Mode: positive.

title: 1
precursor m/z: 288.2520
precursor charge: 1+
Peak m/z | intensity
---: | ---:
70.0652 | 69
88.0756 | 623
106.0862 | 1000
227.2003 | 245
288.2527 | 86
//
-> [M+H]+ of Lauryl diethanolamide (C16H33NO3); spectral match. CCCCCCCCCCCC(=O)N(CCO)CCO The spectrum does not place double bonds or branches. RT 377 s.
Peak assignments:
  288.2527 C16H34NO3+ (precursor)
  227.2003 C14H27O2+
  106.0862 C4H12NO2+
  88.0756 C4H10NO+
  70.0652 C4H8N+

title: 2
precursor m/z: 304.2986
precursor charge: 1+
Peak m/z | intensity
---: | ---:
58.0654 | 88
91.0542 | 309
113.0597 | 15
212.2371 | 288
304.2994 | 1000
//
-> [M]+ of C21H38N: Benzododecinium, CCCCCCCCCCCC[N+](C)(C)Cc1ccccc1, or an isomer much like it. (p = 0.95). RT 378 s.
Peak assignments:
  304.2994 C21H38N+ (precursor)
  212.2371 C14H30N+
  91.0542 C7H7+
  58.0654 C3H8N+
Candidates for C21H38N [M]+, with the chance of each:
  0.48 Benzododecinium, CCCCCCCCCCCC[N+](C)(C)Cc1ccccc1
  0.52 other

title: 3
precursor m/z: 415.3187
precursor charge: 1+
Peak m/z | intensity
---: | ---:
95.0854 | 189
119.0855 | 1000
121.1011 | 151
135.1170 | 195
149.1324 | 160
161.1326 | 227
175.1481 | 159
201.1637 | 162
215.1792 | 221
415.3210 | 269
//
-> Composition C27H43O3+; not identified further. (p = 1.00). RT 387 s.
Peak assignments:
  415.3210 C27H43O3+ (precursor)
  215.1792 C16H23+
  201.1637 C15H21+
  175.1481 C13H19+
  161.1326 C12H17+
  149.1324 C11H17+
  135.1170 C10H15+
  121.1011 C9H13+
  119.0855 C9H11+
  95.0854 C7H11+

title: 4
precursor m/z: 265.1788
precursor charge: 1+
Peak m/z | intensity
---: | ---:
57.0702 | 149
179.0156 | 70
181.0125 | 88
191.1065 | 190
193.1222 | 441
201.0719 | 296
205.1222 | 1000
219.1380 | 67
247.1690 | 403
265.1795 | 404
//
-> Composition C16H25O3+; not identified further. (p = 0.99). RT 387 s.
Peak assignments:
  265.1795 C16H25O3+ (precursor)
  247.1690 C16H23O2+
  219.1380 C14H19O2+
  205.1222 C13H17O2+
  193.1222 C12H17O2+
  191.1065 C12H15O2+
  57.0702 C4H9+

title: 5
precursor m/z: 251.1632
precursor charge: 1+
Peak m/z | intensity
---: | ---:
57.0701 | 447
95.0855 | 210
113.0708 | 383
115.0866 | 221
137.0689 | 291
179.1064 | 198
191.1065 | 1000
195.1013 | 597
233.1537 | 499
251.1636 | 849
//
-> Composition C15H23O3+; not identified further. (p = 0.99). RT 388 s.
Peak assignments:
  251.1636 C15H23O3+ (precursor)
  233.1537 C15H21O2+
  195.1013 C11H15O3+
  191.1065 C12H15O2+
  179.1064 C11H15O2+
  95.0855 C7H11+
  57.0701 C4H9+

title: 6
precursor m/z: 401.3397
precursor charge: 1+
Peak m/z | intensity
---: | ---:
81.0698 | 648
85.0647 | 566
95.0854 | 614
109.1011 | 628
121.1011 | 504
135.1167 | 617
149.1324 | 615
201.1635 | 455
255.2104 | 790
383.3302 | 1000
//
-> Composition C27H45O2+; not identified further. (p = 1.00). RT 393 s.
Peak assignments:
  383.3302 C27H43O+
  255.2104 C19H27+
  201.1635 C15H21+
  149.1324 C11H17+
  135.1167 C10H15+
  121.1011 C9H13+
  109.1011 C8H13+
  95.0854 C7H11+
  85.0647 C5H9O+
  81.0698 C6H9+

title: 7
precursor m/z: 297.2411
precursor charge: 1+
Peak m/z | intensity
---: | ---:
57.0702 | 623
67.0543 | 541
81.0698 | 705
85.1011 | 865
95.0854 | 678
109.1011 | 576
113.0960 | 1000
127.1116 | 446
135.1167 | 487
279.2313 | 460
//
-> Composition C18H33O3+; not identified further. (p = 1.00). RT 394 s.
Peak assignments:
  279.2313 C18H31O2+
  135.1167 C10H15+
  127.1116 C8H15O+
  113.0960 C7H13O+
  109.1011 C8H13+
  95.0854 C7H11+
  85.1011 C6H13+
  81.0698 C6H9+
  67.0543 C5H7+
  57.0702 C4H9+

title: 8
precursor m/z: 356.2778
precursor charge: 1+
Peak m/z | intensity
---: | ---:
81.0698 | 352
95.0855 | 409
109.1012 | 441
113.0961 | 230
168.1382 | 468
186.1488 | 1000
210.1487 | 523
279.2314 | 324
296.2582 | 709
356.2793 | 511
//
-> Composition C20H38NO4+; not identified further. (p = 0.98). RT 395 s.
Peak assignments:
  356.2793 C20H38NO4+ (precursor)
  296.2582 C18H34NO2+
  279.2314 C18H31O2+
  210.1487 C12H20NO2+
  186.1488 C10H20NO2+
  168.1382 C10H18NO+
  113.0961 C7H13O+
  109.1012 C8H13+
  95.0855 C7H11+
  81.0698 C6H9+

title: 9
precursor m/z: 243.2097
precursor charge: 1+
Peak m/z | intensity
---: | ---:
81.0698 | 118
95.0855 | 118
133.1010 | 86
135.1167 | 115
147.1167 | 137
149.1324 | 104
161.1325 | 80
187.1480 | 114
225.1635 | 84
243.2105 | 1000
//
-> Composition C18H27+; not identified further. (p = 1.00). RT 399 s.
Peak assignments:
  243.2105 C18H27+ (precursor)
  187.1480 C14H19+
  161.1325 C12H17+
  149.1324 C11H17+
  147.1167 C11H15+
  135.1167 C10H15+
  133.1010 C10H13+
  95.0855 C7H11+
  81.0698 C6H9+

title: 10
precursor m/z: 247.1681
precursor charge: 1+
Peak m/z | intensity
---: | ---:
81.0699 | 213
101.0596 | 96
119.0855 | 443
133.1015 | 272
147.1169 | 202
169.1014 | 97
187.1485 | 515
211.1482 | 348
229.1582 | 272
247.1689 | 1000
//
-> Composition C16H23O2+; not identified further. (p = 1.00). RT 401 s.
Peak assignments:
  247.1689 C16H23O2+ (precursor)
  229.1582 C16H21O+
  211.1482 C16H19+
  187.1485 C14H19+
  169.1014 C13H13+
  147.1169 C11H15+
  133.1015 C10H13+
  119.0855 C9H11+
  101.0596 C5H9O2+
  81.0699 C6H9+

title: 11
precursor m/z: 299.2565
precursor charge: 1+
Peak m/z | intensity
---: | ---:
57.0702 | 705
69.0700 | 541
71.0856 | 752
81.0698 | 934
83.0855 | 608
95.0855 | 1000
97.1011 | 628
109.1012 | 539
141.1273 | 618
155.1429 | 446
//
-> Composition C18H35O3+; not identified further. (p = 1.00). RT 401 s.
Peak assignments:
  155.1429 C10H19O+
  141.1273 C9H17O+
  109.1012 C8H13+
  97.1011 C7H13+
  95.0855 C7H11+
  83.0855 C6H11+
  81.0698 C6H9+
  71.0856 C5H11+
  69.0700 C5H9+
  57.0702 C4H9+

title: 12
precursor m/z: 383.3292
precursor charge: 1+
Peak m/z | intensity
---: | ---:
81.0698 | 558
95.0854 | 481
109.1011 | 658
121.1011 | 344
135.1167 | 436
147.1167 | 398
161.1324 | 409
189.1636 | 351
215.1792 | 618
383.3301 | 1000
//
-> Composition C27H43O+; not identified further. (p = 1.00). RT 402 s.
Peak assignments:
  383.3301 C27H43O+ (precursor)
  215.1792 C16H23+
  189.1636 C14H21+
  161.1324 C12H17+
  147.1167 C11H15+
  135.1167 C10H15+
  121.1011 C9H13+
  109.1011 C8H13+
  95.0854 C7H11+
  81.0698 C6H9+

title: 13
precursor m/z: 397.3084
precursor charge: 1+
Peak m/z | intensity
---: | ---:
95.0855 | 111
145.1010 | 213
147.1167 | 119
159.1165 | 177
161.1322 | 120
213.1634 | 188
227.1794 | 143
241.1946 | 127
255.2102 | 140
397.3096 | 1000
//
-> Composition C27H41O2+; not identified further. Likely class: Steroids and steroid derivatives. (p = 1.00). RT 409 s.
Peak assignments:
  397.3096 C27H41O2+ (precursor)
  255.2102 C19H27+
  241.1946 C18H25+
  227.1794 C17H23+
  213.1634 C16H21+
  161.1322 C12H17+
  159.1165 C12H15+
  147.1167 C11H15+
  145.1010 C11H13+
  95.0855 C7H11+

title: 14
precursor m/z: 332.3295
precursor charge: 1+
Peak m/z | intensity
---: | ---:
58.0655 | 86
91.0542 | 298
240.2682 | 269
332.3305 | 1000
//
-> [M]+ of C23H42N: Benzyl-dimethyl-tetradecylammonium, CCCCCCCCCCCCCC[N+](C)(C)Cc1ccccc1, or an isomer much like it. (p = 0.97). RT 409 s.
Peak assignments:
  332.3305 C23H42N+ (precursor)
  240.2682 C16H34N+
  91.0542 C7H7+
  58.0655 C3H8N+
Candidates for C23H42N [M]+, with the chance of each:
  0.97 Benzyl-dimethyl-tetradecylammonium, CCCCCCCCCCCCCC[N+](C)(C)Cc1ccccc1
  0.03 other

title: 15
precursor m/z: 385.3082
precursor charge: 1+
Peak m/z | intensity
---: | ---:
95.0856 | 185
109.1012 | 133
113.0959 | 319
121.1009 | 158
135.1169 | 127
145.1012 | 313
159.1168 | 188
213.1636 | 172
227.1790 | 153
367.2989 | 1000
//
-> Composition C26H41O2+; not identified further. (p = 0.99). RT 411 s.
Peak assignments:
  367.2989 C26H39O+
  227.1790 C17H23+
  213.1636 C16H21+
  159.1168 C12H15+
  145.1012 C11H13+
  135.1169 C10H15+
  121.1009 C9H13+
  113.0959 C7H13O+
  109.1012 C8H13+
  95.0856 C7H11+
Candidates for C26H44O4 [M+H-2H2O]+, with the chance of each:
  0.28 CCC(=O)CCC(C)C1CCC2C3C(O)CC4CC(O)CCC4(C)C3CC(O)C12C
  0.05 CCC(=O)CCC(C)C1CCC2C3CC(O)C4CC(O)CCC4(C)C3CC(O)C12C
  0.04 CC(=O)CCC(C)C1CCC2C3C(O)CC4(C)CC(O)CCC4(C)C3CC(O)C12C
  0.03 CCC(=O)CCC(C)C1CCC2C3CC(O)C4(O)CC(O)CCC4(C)C3CCC12C (in silico)
  0.60 other

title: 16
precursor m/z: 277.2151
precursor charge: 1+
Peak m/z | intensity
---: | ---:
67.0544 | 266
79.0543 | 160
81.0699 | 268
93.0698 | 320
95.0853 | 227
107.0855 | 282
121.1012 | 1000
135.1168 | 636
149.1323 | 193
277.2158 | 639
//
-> Composition C18H29O2+; not identified further. Likely class: Fatty Acyls. (p = 1.00). RT 414 s.
Peak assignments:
  277.2158 C18H29O2+ (precursor)
  149.1323 C11H17+
  135.1168 C10H15+
  121.1012 C9H13+
  107.0855 C8H11+
  95.0853 C7H11+
  93.0698 C7H9+
  81.0699 C6H9+
  79.0543 C6H7+
  67.0544 C5H7+

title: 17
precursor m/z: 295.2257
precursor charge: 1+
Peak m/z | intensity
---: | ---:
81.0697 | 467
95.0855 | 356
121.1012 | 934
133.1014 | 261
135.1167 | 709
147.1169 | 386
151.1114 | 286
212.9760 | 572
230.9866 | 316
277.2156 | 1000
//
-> Composition C18H31O3+; not identified further. (p = 1.00). RT 415 s.
Peak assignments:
  277.2156 C18H29O2+
  151.1114 C10H15O+
  147.1169 C11H15+
  135.1167 C10H15+
  133.1014 C10H13+
  121.1012 C9H13+
  95.0855 C7H11+
  81.0697 C6H9+

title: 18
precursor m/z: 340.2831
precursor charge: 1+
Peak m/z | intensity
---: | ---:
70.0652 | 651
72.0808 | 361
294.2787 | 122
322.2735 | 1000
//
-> Composition C20H38NO3+; not identified further. (p = 1.00). RT 422 s.
Peak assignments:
  322.2735 C20H36NO2+
  294.2787 C19H36NO+
  72.0808 C4H10N+
  70.0652 C4H8N+

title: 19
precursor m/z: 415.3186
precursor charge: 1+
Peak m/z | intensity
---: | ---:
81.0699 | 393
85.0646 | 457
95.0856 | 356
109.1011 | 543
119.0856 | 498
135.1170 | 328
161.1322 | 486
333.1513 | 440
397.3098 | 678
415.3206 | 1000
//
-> Composition C27H43O3+; not identified further. (p = 0.99). RT 423 s.
Peak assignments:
  415.3206 C27H43O3+ (precursor)
  397.3098 C27H41O2+
  161.1322 C12H17+
  135.1170 C10H15+
  119.0856 C9H11+
  109.1011 C8H13+
  95.0856 C7H11+
  85.0646 C5H9O+
  81.0699 C6H9+

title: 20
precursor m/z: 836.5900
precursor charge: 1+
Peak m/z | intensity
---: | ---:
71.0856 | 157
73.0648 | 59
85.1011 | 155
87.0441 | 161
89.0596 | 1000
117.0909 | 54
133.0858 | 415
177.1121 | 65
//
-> Likely formula C40H82O16 ([M+NH4]+, ion C40H86NO16+). (p = 0.91). RT 427 s.
Peak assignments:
  177.1121 C8H17O4+
  133.0858 C6H13O3+
  117.0909 C6H13O2+
  89.0596 C4H9O2+
  87.0441 C4H7O2+
  85.1011 C6H13+
  73.0648 C4H9O+
  71.0856 C5H11+
Candidates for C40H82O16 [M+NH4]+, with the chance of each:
  0.48 CCCCCCCCCCOCCOCCOCCOCCOCCOCCOCCOCCOCCOCCOCCOCCOCCOCCOCCO
  0.52 other

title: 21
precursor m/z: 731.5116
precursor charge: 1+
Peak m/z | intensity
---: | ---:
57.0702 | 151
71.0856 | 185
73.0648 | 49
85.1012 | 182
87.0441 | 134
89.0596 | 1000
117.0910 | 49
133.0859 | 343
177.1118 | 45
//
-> Composition C36H75O14+; not identified further. (p = 0.95). RT 430 s.
Peak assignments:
  177.1118 C8H17O4+
  133.0859 C6H13O3+
  117.0910 C6H13O2+
  89.0596 C4H9O2+
  87.0441 C4H7O2+
  85.1012 C6H13+
  73.0648 C4H9O+
  71.0856 C5H11+
  57.0702 C4H9+

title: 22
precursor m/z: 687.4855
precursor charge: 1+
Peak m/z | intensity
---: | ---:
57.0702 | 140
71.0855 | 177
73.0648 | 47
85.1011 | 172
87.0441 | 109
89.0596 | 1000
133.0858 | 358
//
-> Composition C34H71O13+; not identified further. (p = 0.96). RT 431 s.
Peak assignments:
  133.0858 C6H13O3+
  89.0596 C4H9O2+
  87.0441 C4H7O2+
  85.1011 C6H13+
  73.0648 C4H9O+
  71.0855 C5H11+
  57.0702 C4H9+

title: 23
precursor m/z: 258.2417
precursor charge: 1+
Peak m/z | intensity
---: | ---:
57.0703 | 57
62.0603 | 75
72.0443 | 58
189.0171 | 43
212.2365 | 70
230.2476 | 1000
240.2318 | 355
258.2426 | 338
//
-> Composition C15H32NO2+; not identified further. (p = 1.00). RT 431 s.
Peak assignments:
  258.2426 C15H32NO2+ (precursor)
  240.2318 C15H30NO+
  230.2476 C14H32NO+
  212.2365 C14H30N+
  72.0443 C3H6NO+
  62.0603 C2H8NO+
  57.0703 C4H9+

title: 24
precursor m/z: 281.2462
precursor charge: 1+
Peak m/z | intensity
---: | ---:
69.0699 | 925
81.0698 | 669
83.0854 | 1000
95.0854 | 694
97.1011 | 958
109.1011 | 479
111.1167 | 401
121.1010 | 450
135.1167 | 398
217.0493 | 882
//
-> Composition C18H33O2+; not identified further. (p = 1.00). RT 431 s.
Peak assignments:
  135.1167 C10H15+
  121.1010 C9H13+
  111.1167 C8H15+
  109.1011 C8H13+
  97.1011 C7H13+
  95.0854 C7H11+
  83.0854 C6H11+
  81.0698 C6H9+
  69.0699 C5H9+

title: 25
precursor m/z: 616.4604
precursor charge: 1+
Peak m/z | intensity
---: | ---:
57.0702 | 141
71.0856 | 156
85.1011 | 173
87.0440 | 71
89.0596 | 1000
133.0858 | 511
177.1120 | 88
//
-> Likely formula C30H62O11 ([M+NH4]+, ion C30H66NO11+). (p = 0.99). RT 432 s.
Peak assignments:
  177.1120 C8H17O4+
  133.0858 C6H13O3+
  89.0596 C4H9O2+
  87.0440 C4H7O2+
  85.1011 C6H13+
  71.0856 C5H11+
  57.0702 C4H9+
Candidates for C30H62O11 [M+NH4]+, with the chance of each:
  0.46 CCCCCCCCCCOCCOCCOCCOCCOCCOCCOCCOCCOCCOCCO
  0.54 other

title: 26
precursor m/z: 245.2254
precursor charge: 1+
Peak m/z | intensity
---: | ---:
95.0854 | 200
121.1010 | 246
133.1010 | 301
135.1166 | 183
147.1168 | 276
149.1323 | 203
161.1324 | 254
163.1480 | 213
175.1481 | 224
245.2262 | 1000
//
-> Composition C18H29+; not identified further. (p = 1.00). RT 433 s.
Peak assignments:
  245.2262 C18H29+ (precursor)
  175.1481 C13H19+
  163.1480 C12H19+
  161.1324 C12H17+
  149.1323 C11H17+
  147.1168 C11H15+
  135.1166 C10H15+
  133.1010 C10H13+
  121.1010 C9H13+
  95.0854 C7H11+

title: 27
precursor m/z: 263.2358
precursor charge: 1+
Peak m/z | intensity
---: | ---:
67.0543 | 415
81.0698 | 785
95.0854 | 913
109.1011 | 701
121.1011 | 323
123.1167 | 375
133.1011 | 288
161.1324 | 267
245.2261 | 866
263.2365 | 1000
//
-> Composition C18H31O+; not identified further. Likely class: Fatty Acyls. (p = 1.00). RT 438 s.
Peak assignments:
  263.2365 C18H31O+ (precursor)
  245.2261 C18H29+
  161.1324 C12H17+
  133.1011 C10H13+
  123.1167 C9H15+
  121.1011 C9H13+
  109.1011 C8H13+
  95.0854 C7H11+
  81.0698 C6H9+
  67.0543 C5H7+

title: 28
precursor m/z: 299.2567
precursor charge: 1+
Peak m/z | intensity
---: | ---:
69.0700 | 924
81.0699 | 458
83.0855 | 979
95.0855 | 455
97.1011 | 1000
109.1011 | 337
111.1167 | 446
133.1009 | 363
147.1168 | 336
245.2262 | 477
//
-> Composition C18H35O3+; not identified further. (p = 1.00). RT 438 s.
Peak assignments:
  245.2262 C18H29+
  147.1168 C11H15+
  133.1009 C10H13+
  111.1167 C8H15+
  109.1011 C8H13+
  97.1011 C7H13+
  95.0855 C7H11+
  83.0855 C6H11+
  81.0699 C6H9+
  69.0700 C5H9+

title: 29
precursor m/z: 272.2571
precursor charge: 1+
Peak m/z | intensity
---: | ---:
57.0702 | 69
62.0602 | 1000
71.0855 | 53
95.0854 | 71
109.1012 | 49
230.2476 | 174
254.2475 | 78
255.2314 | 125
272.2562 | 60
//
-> [M+H]+ of NAE 14:0, C16H33NO2 (rule-based lipid annotation). RT 438 s.
Peak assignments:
  272.2562 C16H34NO2+ (precursor)
  255.2314 C16H31O2+
  254.2475 C16H32NO+
  230.2476 C14H32NO+
  109.1012 C8H13+
  95.0854 C7H11+
  71.0855 C5H11+
  62.0602 C2H8NO+
  57.0702 C4H9+

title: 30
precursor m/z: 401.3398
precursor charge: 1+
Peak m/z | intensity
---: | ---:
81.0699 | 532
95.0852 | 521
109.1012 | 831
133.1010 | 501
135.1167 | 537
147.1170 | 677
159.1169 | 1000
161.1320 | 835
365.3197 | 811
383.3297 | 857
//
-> Composition C27H45O2+; not identified further. (p = 1.00). RT 440 s.
Peak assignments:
  383.3297 C27H43O+
  365.3197 C27H41+
  161.1320 C12H17+
  159.1169 C12H15+
  147.1170 C11H15+
  135.1167 C10H15+
  133.1010 C10H13+
  109.1012 C8H13+
  95.0852 C7H11+
  81.0699 C6H9+

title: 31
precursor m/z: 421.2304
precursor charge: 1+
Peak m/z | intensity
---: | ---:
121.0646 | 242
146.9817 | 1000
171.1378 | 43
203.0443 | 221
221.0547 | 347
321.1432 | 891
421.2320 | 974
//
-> Likely formula C18H39O7P ([M+Na]+, ion C18H39NaO7P+). (p = 0.99). RT 442 s.
Peak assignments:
  421.2320 C18H39NaO7P+ (precursor)
  321.1432 C12H27NaO6P+
  221.0547 C6H15NaO5P+
  203.0443 C6H13NaO4P+
  171.1378 C10H19O2+
  146.9817 C2H5NaO4P+
  121.0646 C8H9O+
Candidates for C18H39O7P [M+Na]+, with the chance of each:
  0.17 Tri(butoxyethyl)phosphate, CCCCOCCOP(=O)(OCCOCCCC)OCCOCCCC
  0.83 other

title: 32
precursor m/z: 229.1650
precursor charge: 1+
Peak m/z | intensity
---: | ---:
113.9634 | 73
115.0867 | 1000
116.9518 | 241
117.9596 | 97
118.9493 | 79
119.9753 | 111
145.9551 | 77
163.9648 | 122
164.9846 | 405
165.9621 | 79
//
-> Composition C10H21N4O2+; not identified further. (p = 0.99). RT 455 s.
Peak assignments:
  115.0867 C5H11N2O+

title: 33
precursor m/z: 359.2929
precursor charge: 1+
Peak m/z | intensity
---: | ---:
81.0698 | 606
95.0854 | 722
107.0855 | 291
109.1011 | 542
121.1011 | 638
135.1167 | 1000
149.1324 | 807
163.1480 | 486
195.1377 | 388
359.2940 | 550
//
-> Lithocholic acid, C24H40O3, [M+H-H2O]+, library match (level 2). SMILES CC(CCC(=O)O)C1CCC2C3CCC4CC(O)CCC4(C)C3CCC12C. RT 459 s.
Peak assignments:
  359.2940 C24H39O2+ (precursor)
  195.1377 C12H19O2+
  163.1480 C12H19+
  149.1324 C11H17+
  135.1167 C10H15+
  121.1011 C9H13+
  109.1011 C8H13+
  107.0855 C8H11+
  95.0854 C7H11+
  81.0698 C6H9+

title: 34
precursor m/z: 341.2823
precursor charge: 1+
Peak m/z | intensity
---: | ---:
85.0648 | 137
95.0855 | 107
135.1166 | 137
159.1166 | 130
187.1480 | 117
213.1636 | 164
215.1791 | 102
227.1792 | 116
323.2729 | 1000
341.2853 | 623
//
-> Composition C24H37O+; not identified further. (p = 1.00). RT 460 s.
Peak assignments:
  341.2853 C24H37O+ (precursor)
  323.2729 C24H35+
  227.1792 C17H23+
  215.1791 C16H23+
  213.1636 C16H21+
  187.1480 C14H19+
  159.1166 C12H15+
  135.1166 C10H15+
  95.0855 C7H11+
  85.0648 C5H9O+
Candidates, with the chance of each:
  0.04 CC(CCC=O)C1CCC2C3CCC4CC(O)CCC4(C)C3=CCC12C as [M+H-H2O]+
  0.03 CC(=O)CCCC1CCC2C3CC=C4CC(O)CCC4(C)C3CCC12C as [M+H-H2O]+
  0.03 Lithocholic acid, CC(CCC(=O)O)C1CCC2C3CCC4CC(O)CCC4(C)C3CCC12C as [M+H-2H2O]+
  0.90 other

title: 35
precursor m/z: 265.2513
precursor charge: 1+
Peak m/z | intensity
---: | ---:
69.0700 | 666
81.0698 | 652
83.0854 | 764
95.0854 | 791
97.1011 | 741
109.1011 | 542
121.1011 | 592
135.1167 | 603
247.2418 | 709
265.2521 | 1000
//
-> Composition C18H33O+; not identified further. (p = 1.00). RT 463 s.
Peak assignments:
  265.2521 C18H33O+ (precursor)
  247.2418 C18H31+
  135.1167 C10H15+
  121.1011 C9H13+
  109.1011 C8H13+
  97.1011 C7H13+
  95.0854 C7H11+
  83.0854 C6H11+
  81.0698 C6H9+
  69.0700 C5H9+

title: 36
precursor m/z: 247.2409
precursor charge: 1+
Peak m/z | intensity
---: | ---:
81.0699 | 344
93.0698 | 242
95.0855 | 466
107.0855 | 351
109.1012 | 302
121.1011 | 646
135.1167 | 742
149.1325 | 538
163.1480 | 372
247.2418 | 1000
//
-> Composition C18H31+; not identified further. (p = 1.00). RT 463 s.
Peak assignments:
  247.2418 C18H31+ (precursor)
  163.1480 C12H19+
  149.1325 C11H17+
  135.1167 C10H15+
  121.1011 C9H13+
  109.1012 C8H13+
  107.0855 C8H11+
  95.0855 C7H11+
  93.0698 C7H9+
  81.0699 C6H9+

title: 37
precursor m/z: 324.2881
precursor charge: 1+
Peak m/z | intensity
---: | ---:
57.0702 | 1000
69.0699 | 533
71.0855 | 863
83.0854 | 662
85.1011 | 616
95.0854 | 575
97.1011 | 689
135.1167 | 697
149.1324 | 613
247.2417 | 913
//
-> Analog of FA 18:1 amide; mass difference +42.0106, +C2H2O. That gives C20H37NO2 ([M+H]+). Probably an acetyl group added; the site is not known. The link is tentative. RT 464 s.
Peak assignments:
  247.2417 C18H31+
  149.1324 C11H17+
  135.1167 C10H15+
  97.1011 C7H13+
  95.0854 C7H11+
  85.1011 C6H13+
  83.0854 C6H11+
  71.0855 C5H11+
  69.0699 C5H9+
  57.0702 C4H9+

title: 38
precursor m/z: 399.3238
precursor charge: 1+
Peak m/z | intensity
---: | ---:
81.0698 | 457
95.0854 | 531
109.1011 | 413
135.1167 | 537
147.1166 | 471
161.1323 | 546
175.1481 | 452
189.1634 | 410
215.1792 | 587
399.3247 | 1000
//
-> Level 3: related to the [M+H-2H2O]+ ion of ChenoDeoxyCholic acid, CC(CCC(=O)O)C1CCC2C3C(O)CC4CC(O)CCC4(C)C3CCC12C, with +C3H6 (+42.0470 Da). Ion formula C27H43O2+. RT 465 s.
Peak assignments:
  399.3247 C27H43O2+ (precursor)
  215.1792 C16H23+
  189.1634 C14H21+
  175.1481 C13H19+
  161.1323 C12H17+
  147.1166 C11H15+
  135.1167 C10H15+
  109.1011 C8H13+
  95.0854 C7H11+
  81.0698 C6H9+

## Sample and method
Source: Nasua nasua
MS platform: Q Exactive
Material: feces
Method: LC-MS/MS, Q Exactive, DDA
Extract: 50% methanol
Dataset: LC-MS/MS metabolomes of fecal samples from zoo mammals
